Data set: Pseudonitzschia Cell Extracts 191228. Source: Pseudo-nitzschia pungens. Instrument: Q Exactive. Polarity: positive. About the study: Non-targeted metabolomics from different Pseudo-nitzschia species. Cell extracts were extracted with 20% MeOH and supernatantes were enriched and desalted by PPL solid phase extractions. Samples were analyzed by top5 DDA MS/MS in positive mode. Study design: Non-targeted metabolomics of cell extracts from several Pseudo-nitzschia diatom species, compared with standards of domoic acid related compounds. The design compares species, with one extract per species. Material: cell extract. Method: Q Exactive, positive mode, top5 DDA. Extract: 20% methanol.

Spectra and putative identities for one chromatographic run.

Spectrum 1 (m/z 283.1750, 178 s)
89.060, 999 "C4H9O2+"
133.086, 520 "C6H13O3+"
283.175, 113 "C12H27O7+ (precursor)"
177.112, 102 "C8H17O4+"
ID: Neutral formula C12H26O7 ([M+H]+); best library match Hexaethylene glycol, SMILES OCCOCCOCCOCCOCCOCCO. No standard was run, so an isomer is possible. Compound class: Organic oxygen compounds > Organooxygen compounds.

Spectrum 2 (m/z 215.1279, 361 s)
215.128, 999 "C11H19O4+ (precursor)"
133.101, 846 "C10H13+ (loss of CH6O4)"
151.112, 483 "C10H15O+ (loss of CH2O2 + H2O)"
109.102, 198 "C8H13+"
161.096, 171
91.055, 150 "C7H7+"
107.086, 94 "C8H11+"
105.070, 82 "C8H9+"
179.107, 79
81.070, 73 "C6H9+"
197.117, 58
123.117, 47 "C9H15+ (loss of C2H4O4)"
143.086, 45
93.070, 40 "C7H9+"
119.086, 32
169.123, 31
95.050, 30 "C6H7O+"
83.086, 29
ID: Tentative: 2-Undecenedioic acid (C11H18O4, [M+H]+), O=C(O)C=CCCCCCCCC(=O)O, or a close isomer. Compound class: Fatty Acyls.

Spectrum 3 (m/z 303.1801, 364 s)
215.128, 999 "C11H19O4+ (loss of C4H8O2)"
303.182, 369 "C15H27O6+ (precursor)"
99.045, 261 "C5H7O2+"
259.154, 239 "C13H23O5+ (loss of C2H4O)"
197.118, 188 "C11H17O3+"
125.096, 165 "C8H13O+"
97.102, 140 "C7H13+"
211.133, 120 "C12H19O3+ (loss of C3H8O3)"
193.122, 110 "C12H17O2+"
107.086, 89 "C8H11+"
83.086, 71 "C6H11+"
93.070, 53 "C7H9+"
135.080, 51 "C9H11O+"
79.055, 48 "C6H7+"
89.060, 47 "C4H9O2+"
81.034, 45 "C5H5O+"
175.112, 41 "C12H15O+"
285.169, 40
ID: Composition C15H27O6+; not identified further. Estimated probability 0.96.

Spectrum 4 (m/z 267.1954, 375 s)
249.185, 999 "C16H25O2+ (loss of H2O)"
123.081, 482 "C8H11O+"
267.197, 377 "C16H27O3+ (precursor)"
95.086, 343 "C7H11+"
81.070, 311 "C6H9+"
133.101, 257 "C10H13+"
121.101, 249 "C9H13+"
107.086, 243 "C8H11+"
137.096, 233 "C9H13O+"
93.070, 230 "C7H9+"
119.086, 215 "C9H11+"
125.096, 205 "C8H13O+"
97.102, 184 "C7H13+"
79.055, 171 "C6H7+"
147.117, 170 "C11H15+"
213.164, 147 "C16H21+ (loss of 3 H2O)"
83.086, 145 "C6H11+"
83.050, 142 "C5H7O+"
ID: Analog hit: FA 18:2;O3 | [M+H-2H2O]+ | delta -26.0157 | -C2H2. That gives C16H27O3+. The scaffold is a hypothesis.

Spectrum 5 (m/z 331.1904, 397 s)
151.075, 999 "C9H11O2+"
331.190, 393 "C20H27O4+ (precursor)"
109.065, 105 "C7H9O+"
123.081, 82 "C8H11O+"
133.065, 81 "C9H9O+"
81.070, 73 "C6H9+"
95.086, 64 "C7H11+"
313.180, 54 "C20H25O3+ (loss of H2O)"
105.070, 50 "C8H9+"
121.101, 41 "C9H13+"
161.096, 34 "C11H13O+"
ID: Level 3: related to the [M+H]+ ion of testolactone, CC12CCC3C(CC=C4CC(=O)C=CC43C)C1CCC(=O)O2, with +CH2O (+30.0106 Da). Ion C20H27O4+, neutral C20H26O4. The link is tentative.

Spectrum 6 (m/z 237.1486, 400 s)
237.148, 999 "C14H21O3+ (precursor)"
159.117, 226 "C12H15+ (loss of C2H6O3)"
181.086, 114 "C10H13O3+ (loss of C4H8)"
219.138, 88 "C14H19O2+ (loss of H2O)"
177.127, 77 "C12H17O+ (loss of C2H4O2)"
163.075, 62 "C10H11O2+ (loss of C4H10O)"
179.106, 52 "C11H15O2+ (loss of C3H6O)"
135.080, 48 "C9H11O+"
121.065, 47 "C8H9O+"
137.060, 41 "C8H9O2+"
109.065, 35 "C7H9O+"
172.978, 34
119.086, 31 "C9H11+"
173.133, 29 "C13H17+ (loss of CH2O2 + H2O)"
131.085, 28 "C10H11+"
99.045, 28 "C5H7O2+"
137.096, 28 "C9H13O+"
121.101, 27 "C9H13+"
ID: Composition C14H21O3+; not identified further. Estimated probability 1.00.

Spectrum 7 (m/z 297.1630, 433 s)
123.117, 999 "C9H15+"
141.127, 660 "C9H17O+"
297.163, 384 "C15H25N2O2S+ (precursor)"
232.928, 220
81.071, 194 "C6H9+"
250.939, 146
279.153, 124 "C15H23N2OS+ (loss of H2O)"
121.101, 83 "C9H13+"
262.126, 79 "C15H20NOS+ (loss of H2O + NH3)"
280.137, 49 "C15H22NO2S+ (loss of NH3)"
204.933, 47
123.081, 47 "C8H11O+"
84.960, 40
157.043, 39
83.086, 39
95.086, 32
214.917, 32
ID: Best ion formula, uncertain: C15H25N2O2S+. Another ion of the same compound would help confirm this. Estimated probability 0.71.

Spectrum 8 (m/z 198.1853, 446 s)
91.055, 999 "C7H7+"
198.186, 387 "C12H24NO+ (precursor)"
163.148, 316 "C12H19+ (loss of H2O + NH3)"
83.086, 208 "C6H11+"
181.159, 202 "C12H21O+ (loss of NH3)"
97.102, 157 "C7H13+"
107.086, 116 "C8H11+ (loss of C4H13NO)"
81.071, 104 "C6H9+"
97.065, 88 "C6H9O+"
126.956, 82
181.102, 82
111.081, 76 "C7H11O+ (loss of C5H13N)"
135.117, 74 "C10H15+ (loss of C2H9NO)"
121.101, 73 "C9H13+ (loss of C3H11NO)"
114.092, 70 "C6H12NO+ (loss of C6H12)"
93.070, 64 "C7H9+"
100.076, 61 "C5H10NO+ (loss of C7H14)"
95.086, 58 "C7H11+"
ID: Composition C12H24NO+; not identified further. Estimated probability 0.99.

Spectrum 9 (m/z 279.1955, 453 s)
261.185, 999 "C17H25O2+ (loss of H2O)"
279.196, 320 "C17H27O3+ (precursor)"
139.075, 169
233.190, 165 "C16H25O+ (loss of CH2O2)"
93.070, 153 "C7H9+"
135.081, 135 "C9H11O+"
79.055, 135 "C6H7+"
137.096, 134 "C9H13O+"
107.086, 102 "C8H11+"
121.065, 101 "C8H9O+"
149.096, 99 "C10H13O+"
149.023, 91
119.086, 84 "C9H11+"
167.070, 77
133.101, 76 "C10H13+"
121.101, 72 "C9H13+"
131.086, 70 "C10H11+"
95.086, 69 "C7H11+"
ID: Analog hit: 8-[3-oxo-2-[(E)-pent-2-enyl]cyclopenten-1-yl]octanoic acid | CCC=CCC1=C(CCCCCCCC(=O)O)CCC1=O | [M+H]+ | delta -14.0157 | -CH2. That gives C17H26O3 ([M+H]+). Treat the relationship as a lead only.
